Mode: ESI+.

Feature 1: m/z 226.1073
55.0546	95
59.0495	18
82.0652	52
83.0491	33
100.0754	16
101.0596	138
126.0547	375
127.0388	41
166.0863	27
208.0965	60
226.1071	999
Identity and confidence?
Ion C11H16NO4+, likely [M+H]+ of C11H15NO4; structure open. Estimated probability 0.95. It comes off at 41 s.
Structure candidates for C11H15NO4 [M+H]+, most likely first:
  5-(3-hydroxy-2-methyl-4-oxo-1-pyridinyl)pentanoic acid, Cc1c(O)c(=O)ccn1CCCCC(=O)O, p=0.17
  Cc1cc(O)cc(=O)n1CCCCC(=O)O (in silico), p=0.06
  not listed, p=0.77

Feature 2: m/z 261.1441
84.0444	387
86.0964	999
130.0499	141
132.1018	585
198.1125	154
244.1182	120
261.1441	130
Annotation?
[M+H]+, C11H20N2O5, CC(C)CC(NC(=O)CCC(N)C(=O)O)C(=O)O, gamma-Glutamylleucine [level 2] Isomers are not excluded. Compound class: Organic acids and derivatives > Carboxylic acids and derivatives. It comes off at 62 s.

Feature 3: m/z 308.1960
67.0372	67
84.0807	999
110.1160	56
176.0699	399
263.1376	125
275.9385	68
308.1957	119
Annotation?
The ion is C16H26N3O3+. Estimated probability 0.98. It comes off at 126 s.

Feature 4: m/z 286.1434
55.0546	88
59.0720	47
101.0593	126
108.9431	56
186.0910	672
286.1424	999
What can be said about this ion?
The ion is C17H20NO3+. Estimated probability 1.00. It comes off at 132 s.

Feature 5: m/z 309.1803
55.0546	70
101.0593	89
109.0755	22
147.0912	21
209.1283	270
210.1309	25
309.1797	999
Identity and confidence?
Main product ions: 209.1283 C11H17N2O2+, 109.0755 C6H9N2+, 101.0593 C5H9O2+, 55.0546 C4H7+. Tentative composition C16H25N2O4+. Estimated probability 0.58. It comes off at 140 s.

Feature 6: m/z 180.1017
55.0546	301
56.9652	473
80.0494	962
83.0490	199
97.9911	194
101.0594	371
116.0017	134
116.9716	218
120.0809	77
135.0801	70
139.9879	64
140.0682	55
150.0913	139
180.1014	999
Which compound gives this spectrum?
The ion is C10H14NO2+. Estimated probability 1.00. It comes off at 140 s.
Structure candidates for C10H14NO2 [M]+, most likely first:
  carboxybutylpyridinium, O=C(O)CCCC[n+]1ccccc1, p=0.29
  not listed, p=0.71

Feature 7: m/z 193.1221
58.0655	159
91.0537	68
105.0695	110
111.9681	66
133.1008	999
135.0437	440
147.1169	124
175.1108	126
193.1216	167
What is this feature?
The ion is C12H17O2+. Estimated probability 1.00. It comes off at 156 s.

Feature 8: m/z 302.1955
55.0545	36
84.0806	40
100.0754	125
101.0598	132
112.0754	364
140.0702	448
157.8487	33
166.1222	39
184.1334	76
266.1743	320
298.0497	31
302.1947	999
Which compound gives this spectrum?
Main product ions: 266.1743 C15H24NO3+, 140.0702 C7H10NO2+, 112.0754 C6H10NO+, 101.0598 C5H9O2+. Ion C15H28NO5+, likely [M+H]+ of C15H27NO5; structure open. Estimated probability 0.93. It comes off at 157 s.

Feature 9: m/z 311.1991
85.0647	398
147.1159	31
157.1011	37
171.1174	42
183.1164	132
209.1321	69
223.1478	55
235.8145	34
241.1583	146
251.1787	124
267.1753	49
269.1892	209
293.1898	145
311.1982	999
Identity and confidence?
The ion is C21H27O2+. Estimated probability 0.99. It comes off at 158 s.
Structure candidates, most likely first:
  CC(=O)C1CC=C2C3=C(CCC21C)C1(C)CCC(=O)C=C1CC3 as [M+H]+, p=0.26
  CC(=O)C1CCC2C3C=CC4=CC(=O)CCC4(C)C3C(O)CC12C as [M+H-H2O]+, p=0.09
  12ss-Hydroxy-pregna-4,6-dien-3,20-dion, CC(=O)C1CCC2C3C=CC4=CC(=O)CCC4(C)C3CC(O)C12C as [M+H-H2O]+, p=0.08
  not listed, p=0.57

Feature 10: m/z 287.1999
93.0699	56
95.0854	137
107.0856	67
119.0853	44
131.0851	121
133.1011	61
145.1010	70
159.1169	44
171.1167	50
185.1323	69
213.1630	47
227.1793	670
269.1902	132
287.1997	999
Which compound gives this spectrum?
The ion is C19H27O2+. Estimated probability 0.99. It comes off at 158 s.

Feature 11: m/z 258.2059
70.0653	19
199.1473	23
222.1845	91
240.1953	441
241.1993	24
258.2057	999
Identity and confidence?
Ion C14H28NO3+, likely [M+H]+ of C14H27NO3; structure open. Estimated probability 0.94. It comes off at 159 s.
Structure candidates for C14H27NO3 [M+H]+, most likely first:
  CC1NC(CCCCCCCC(=O)O)CCC1O, p=0.21
  not listed, p=0.79

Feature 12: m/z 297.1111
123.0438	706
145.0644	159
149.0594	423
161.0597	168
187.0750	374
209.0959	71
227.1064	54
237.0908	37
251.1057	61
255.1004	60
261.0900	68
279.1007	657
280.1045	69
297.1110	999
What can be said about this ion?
The ion is C18H17O4+. Estimated probability 1.00. It comes off at 159 s.

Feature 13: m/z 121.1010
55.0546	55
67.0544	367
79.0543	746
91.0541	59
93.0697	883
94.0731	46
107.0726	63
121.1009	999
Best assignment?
The ion is C9H13+. Estimated probability 1.00. It comes off at 159 s.

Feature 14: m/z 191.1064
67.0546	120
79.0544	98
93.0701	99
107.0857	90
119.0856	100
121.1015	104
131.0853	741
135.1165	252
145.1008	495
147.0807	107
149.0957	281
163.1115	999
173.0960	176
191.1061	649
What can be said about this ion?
The ion is C12H15O2+. Estimated probability 1.00. It comes off at 159 s.

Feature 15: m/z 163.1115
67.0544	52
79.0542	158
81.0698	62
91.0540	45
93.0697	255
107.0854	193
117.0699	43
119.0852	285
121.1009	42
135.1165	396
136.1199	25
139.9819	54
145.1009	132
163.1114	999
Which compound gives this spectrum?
The ion is C11H15O+. Estimated probability 1.00. It comes off at 160 s.

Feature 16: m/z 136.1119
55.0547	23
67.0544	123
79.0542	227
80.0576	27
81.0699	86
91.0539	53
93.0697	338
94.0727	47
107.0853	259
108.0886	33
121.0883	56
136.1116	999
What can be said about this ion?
Fragments: 107.0853 C8H11+, 93.0697 C7H9+, 79.0542 C6H7+. The ion is C9H14N+. Estimated probability 1.00. It comes off at 160 s.

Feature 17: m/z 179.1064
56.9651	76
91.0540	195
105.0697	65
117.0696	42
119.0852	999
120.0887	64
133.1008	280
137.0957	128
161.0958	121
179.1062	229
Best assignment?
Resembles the [M+H-H2O]+ spectrum of 3-hydroxy-4,6-nonadienoic acid (CCC=CC=CC(O)CC(=O)O, m/z 153.0910); the precursor differs by +C2H2. Ion formula C11H15O2+. Probably C2H2 more (two carbons and a double bond); the site is not known. Treat the relationship as a lead only. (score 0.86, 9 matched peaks). It comes off at 162 s.

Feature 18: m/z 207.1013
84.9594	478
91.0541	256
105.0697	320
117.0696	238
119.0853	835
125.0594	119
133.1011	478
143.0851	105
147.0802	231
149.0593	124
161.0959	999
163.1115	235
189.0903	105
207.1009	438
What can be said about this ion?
Fragment formulas: 161.0959 C11H13O+, 133.1011 C10H13+, 119.0853 C9H11+, 105.0697 C8H9+. The ion is C12H15O3+. Estimated probability 1.00. It comes off at 163 s.
Structure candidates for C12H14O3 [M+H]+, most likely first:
  4-methyl-2-oxatricyclo[6.3.1.04,12]dodec-7-ene-3,9-dione, CC12CCC=C3C(=O)CCC(OC1=O)C32, p=0.08
  3a,4,5,6,9,10-hexahydro-1H-benzo[d][1]benzofuran-2,8-dione, O=C1C=C2CCCC3OC(=O)CC23CC1, p=0.08
  CC12CCC(=O)C1C1(C=CC(=O)O1)CC2, p=0.06
  not listed, p=0.78

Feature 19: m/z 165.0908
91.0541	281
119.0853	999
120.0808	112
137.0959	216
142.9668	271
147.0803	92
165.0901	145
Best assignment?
Main product ions: 119.0853 C9H11+, 91.0541 C7H7+. Level 4: C10H13O2+. It comes off at 163 s.

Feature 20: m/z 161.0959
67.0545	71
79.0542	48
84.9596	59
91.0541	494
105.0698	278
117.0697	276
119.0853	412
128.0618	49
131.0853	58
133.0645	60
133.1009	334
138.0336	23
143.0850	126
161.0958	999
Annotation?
Assigned ions: 119.0853 C9H11+, 91.0541 C7H7+. The ion is C11H13O+. Estimated probability 1.00. It comes off at 163 s.

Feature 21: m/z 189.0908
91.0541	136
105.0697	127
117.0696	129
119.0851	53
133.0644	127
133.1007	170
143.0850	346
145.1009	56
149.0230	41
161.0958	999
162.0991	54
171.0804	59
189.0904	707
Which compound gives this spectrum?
Fragment formulas: 161.0958 C11H13O+, 143.0850 C11H11+, 133.1007 C10H13+, 117.0696 C9H9+, 105.0697 C8H9+, 91.0541 C7H7+. The ion is C12H13O2+. Estimated probability 1.00. It comes off at 164 s.

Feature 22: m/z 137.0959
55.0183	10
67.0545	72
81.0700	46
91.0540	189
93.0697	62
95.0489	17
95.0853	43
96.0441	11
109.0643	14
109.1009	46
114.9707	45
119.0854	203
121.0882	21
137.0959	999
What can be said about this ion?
Main product ions: 119.0854 C9H11+, 109.1009 C8H13+, 93.0697 C7H9+, 91.0540 C7H7+, 81.0700 C6H9+, 67.0545 C5H7+. The ion is C9H13O+. Estimated probability 1.00. It comes off at 164 s.

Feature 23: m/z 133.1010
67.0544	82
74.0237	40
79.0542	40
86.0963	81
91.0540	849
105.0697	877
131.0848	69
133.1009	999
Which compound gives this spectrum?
The ion is C10H13+. Estimated probability 1.00. It comes off at 164 s.

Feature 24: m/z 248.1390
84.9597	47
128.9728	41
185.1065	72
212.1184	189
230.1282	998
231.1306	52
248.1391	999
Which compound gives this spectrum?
Tentative composition C13H18N3O2+. Estimated probability 0.68. It comes off at 166 s.

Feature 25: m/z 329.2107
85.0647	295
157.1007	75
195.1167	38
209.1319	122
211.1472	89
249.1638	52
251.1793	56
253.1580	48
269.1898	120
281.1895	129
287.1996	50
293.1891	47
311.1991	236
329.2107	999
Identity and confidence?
The ion is C21H29O3+. Estimated probability 1.00. It comes off at 166 s.

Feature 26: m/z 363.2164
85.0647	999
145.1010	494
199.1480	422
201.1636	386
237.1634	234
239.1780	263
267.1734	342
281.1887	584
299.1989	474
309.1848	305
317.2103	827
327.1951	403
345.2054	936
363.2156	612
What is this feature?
Ion C21H31O5+, likely [M+H]+ of C21H30O5; structure open. Likely class: Steroids and steroid derivatives. Estimated probability 0.91. It comes off at 172 s.
Structure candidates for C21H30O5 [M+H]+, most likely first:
  5beta-Dihydroaldosterone, CC12CCC(=O)CC1CCC1C2C(O)CC2(C=O)C(C(=O)CO)CCC12, p=0.10
  CC(=O)C1CCC2C3CCC4CC(=O)CCC4(C)C3C(O)CC12C(=O)O, p=0.05
  not listed, p=0.85

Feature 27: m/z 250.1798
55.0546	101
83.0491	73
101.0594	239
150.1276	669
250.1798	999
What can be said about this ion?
Main product ions: 150.1276 C10H16N+, 101.0594 C5H9O2+, 55.0546 C4H7+. The ion is C15H24NO2+. Estimated probability 1.00. It comes off at 172 s.

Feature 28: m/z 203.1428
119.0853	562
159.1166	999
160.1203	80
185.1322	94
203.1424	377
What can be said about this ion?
Main product ions: 185.1322 C14H17+, 159.1166 C12H15+, 119.0853 C9H11+. The ion is C14H19O+. Possibly formed in the source. Estimated probability 0.99. It comes off at 175 s.

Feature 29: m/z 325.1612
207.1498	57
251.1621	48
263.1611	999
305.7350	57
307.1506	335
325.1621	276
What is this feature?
The ion is C15H26NaO6+. Estimated probability 0.94. It comes off at 176 s.

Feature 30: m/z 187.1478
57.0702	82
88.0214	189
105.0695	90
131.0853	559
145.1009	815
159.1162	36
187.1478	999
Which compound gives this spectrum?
Fragments: 145.1009 C11H13+, 131.0853 C10H11+, 105.0695 C8H9+. The ion is C14H19+. Estimated probability 1.00. It comes off at 177 s.

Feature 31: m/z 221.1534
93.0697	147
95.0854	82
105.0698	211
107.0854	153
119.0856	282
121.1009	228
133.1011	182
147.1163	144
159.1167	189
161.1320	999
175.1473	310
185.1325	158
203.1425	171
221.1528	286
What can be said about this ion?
Main product ions: 175.1473 C13H19+, 161.1320 C12H17+, 121.1009 C9H13+, 119.0856 C9H11+. Ion C14H21O2+, likely [M+H]+ of C14H20O2; structure open. Estimated probability 0.83. It comes off at 177 s.

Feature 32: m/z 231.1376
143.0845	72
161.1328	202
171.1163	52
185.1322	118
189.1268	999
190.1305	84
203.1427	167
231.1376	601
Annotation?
Main product ions: 203.1427 C14H19O+, 189.1268 C13H17O+, 185.1322 C14H17+, 161.1328 C12H17+. The ion is C15H19O2+. Estimated probability 1.00. It comes off at 178 s.

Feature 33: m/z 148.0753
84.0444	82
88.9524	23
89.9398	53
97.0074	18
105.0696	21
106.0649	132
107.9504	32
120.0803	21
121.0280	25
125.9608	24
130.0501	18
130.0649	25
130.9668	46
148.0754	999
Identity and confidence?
The ion is C9H10NO+. Estimated probability 1.00. It comes off at 179 s.
Structure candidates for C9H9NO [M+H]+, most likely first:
  O=C1CCc2ccccc2N1, p=0.38
  2,3-dihydro-1H-quinolin-4-one, O=C1CCNc2ccccc21, p=0.05
  not listed, p=0.57

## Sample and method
Source: Rattus
Acquired on: Q Exactive
Preparation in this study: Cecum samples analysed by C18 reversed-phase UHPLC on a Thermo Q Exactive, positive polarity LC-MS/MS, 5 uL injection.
Material: cecum
Method: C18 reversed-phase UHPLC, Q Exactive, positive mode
Project: SEED - Rat Cecum
Keywords: SEED, CMI, rat, cecum
